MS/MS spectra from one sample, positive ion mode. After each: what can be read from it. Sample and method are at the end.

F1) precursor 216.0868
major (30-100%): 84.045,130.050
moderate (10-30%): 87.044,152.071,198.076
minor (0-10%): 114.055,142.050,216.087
Ion C9H14NO5+, likely [M+H]+ of C9H13NO5; structure open. Likely class: Carboxylic acids and derivatives. Retention time: 1.1 min.
Fragment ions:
- 216.087 = precursor
- 198.076 = C9H12NO4+ (H2O lost)
- 152.071 = C8H10NO2+ (CH2O2 + H2O lost)
- 142.050 = C6H8NO3+ (C3H6O2 lost)
- 130.050 = C5H8NO3+ (C4H6O2 lost)
- 114.055 = C5H8NO2+ (C4H6O3 lost)
- 87.044 = C4H7O2+ (C5H7NO3 lost)
- 84.045 = C4H6NO+ (C5H8O4 lost)

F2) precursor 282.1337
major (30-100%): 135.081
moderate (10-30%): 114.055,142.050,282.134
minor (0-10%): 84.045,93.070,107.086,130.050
The ion is C14H20NO5+. Likely class: Carboxylic acids and derivatives. Retention time: 1.2 min.
Fragment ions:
- 282.134 = precursor
- 142.050 = C6H8NO3+ (C8H12O2 lost)
- 135.081 = C9H11O+ (C5H9NO4 lost)
- 130.050 = C5H8NO3+ (C9H12O2 lost)
- 114.055 = C5H8NO2+ (C9H12O3 lost)
- 107.086 = C8H11+ (C6H9NO5 lost)
- 93.070 = C7H9+ (C7H11NO5 lost)
- 84.045 = C4H6NO+ (C10H14O4 lost)

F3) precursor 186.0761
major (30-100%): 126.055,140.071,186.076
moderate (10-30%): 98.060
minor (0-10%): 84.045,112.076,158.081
The ion is C8H12NO4+. Retention time: 1.2 min.
Possible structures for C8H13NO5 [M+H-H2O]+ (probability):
- 2-(2-oxopropylamino)pentanedioic acid, CC(=O)CNC(CCC(=O)O)C(=O)O, p=0.43
- other, p=0.57
Fragment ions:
- 186.076 = precursor
- 158.081 = C7H12NO3+ (CO lost)
- 140.071 = C7H10NO2+ (CH2O2 lost)
- 126.055 = C6H8NO2+ (C2H4O2 lost)
- 112.076 = C6H10NO+ (C2H2O3 lost)
- 98.060 = C5H8NO+ (C3H4O3 lost)
- 84.045 = C4H6NO+ (C4H6O3 lost)

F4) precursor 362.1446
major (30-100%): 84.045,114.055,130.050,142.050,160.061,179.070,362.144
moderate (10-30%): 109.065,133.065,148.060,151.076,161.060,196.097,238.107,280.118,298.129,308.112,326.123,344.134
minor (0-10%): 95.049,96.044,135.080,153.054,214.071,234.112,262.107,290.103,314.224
The ion is C15H24NO9+. Likely class: Carboxylic acids and derivatives. Retention time: 1.1 min.
Fragment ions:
- 362.144 = precursor
- 344.134 = C15H22NO8+ (H2O lost)
- 326.123 = C15H20NO7+ (2 H2O lost)
- 298.129 = C14H20NO6+ (CH2O2 + H2O lost)
- 290.103 = C15H16NO5+ (H8O4 lost)
- 280.118 = C14H18NO5+ (CH6O4 lost)
- 262.107 = C14H16NO4+ (CH8O5 lost)
- 238.107 = C12H16NO4+ (C3H8O5 lost)
- 234.112 = C13H16NO3+ (C2H8O6 lost)
- 214.071 = C9H12NO5+ (C6H12O4 lost)
- 196.097 = C10H14NO3+ (C5H10O6 lost)
- 179.070 = C10H11O3+ (C5H13NO6 lost)
- 161.060 = C10H9O2+
- 160.061 = C6H10NO4+
- 153.054 = C8H9O3+
- 151.076 = C9H11O2+
- 148.060 = C5H10NO4+
- 142.050 = C6H8NO3+
- 135.080 = C9H11O+
- 133.065 = C9H9O+
- 130.050 = C5H8NO3+
- 114.055 = C5H8NO2+
- 109.065 = C7H9O+
- 96.044 = C5H6NO+
- 95.049 = C6H7O+
- 84.045 = C4H6NO+

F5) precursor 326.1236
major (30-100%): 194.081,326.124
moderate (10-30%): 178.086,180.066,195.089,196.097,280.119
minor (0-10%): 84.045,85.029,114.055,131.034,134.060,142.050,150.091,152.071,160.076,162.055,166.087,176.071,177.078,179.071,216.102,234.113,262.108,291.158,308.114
The ion is C15H20NO7+. Possibly an in-source product of F4. Retention time: 1.1 min.
Fragment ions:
- 326.124 = precursor
- 308.114 = C15H18NO6+ (H2O lost)
- 280.119 = C14H18NO5+ (CH2O2 lost)
- 262.108 = C14H16NO4+ (CH2O2 + H2O lost)
- 234.113 = C13H16NO3+ (C2H4O4 lost)
- 216.102 = C13H14NO2+ (C2H6O5 lost)
- 196.097 = C10H14NO3+ (C5H6O4 lost)
- 195.089 = C10H13NO3+•
- 194.081 = C10H12NO3+ (C5H8O4 lost)
- 180.066 = C9H10NO3+ (C6H10O4 lost)
- 179.071 = C10H11O3+ (C5H9NO4 lost)
- 178.086 = C10H12NO2+ (C5H8O5 lost)
- 176.071 = C10H10NO2+ (C5H10O5 lost)
- 166.087 = C9H12NO2+ (C6H8O5 lost)
- 162.055 = C9H8NO2+ (C6H12O5 lost)
- 160.076 = C10H10NO+ (C5H10O6 lost)
- 152.071 = C8H10NO2+ (C7H10O5 lost)
- 150.091 = C9H12NO+ (C6H8O6 lost)
- 142.050 = C6H8NO3+ (C9H12O4 lost)
- 134.060 = C8H8NO+ (C7H12O6 lost)
- 131.034 = C5H7O4+ (C10H13NO3 lost)
- 114.055 = C5H8NO2+
- 85.029 = C4H5O2+
- 84.045 = C4H6NO+

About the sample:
Instrument: Q Exactive
Study design: Cultures of the diatom Pseudo-nitzschia cuspidata treated with jasmonic acid were analysed by LC-MS on a Q Exactive, alongside domoic acid and related standards, blanks and QC runs.
Method: Q Exactive
Run type: standard
Material: 7'-COOH-L-NGG
Data set: 220420 PcuspJA EnvMetabOrbi
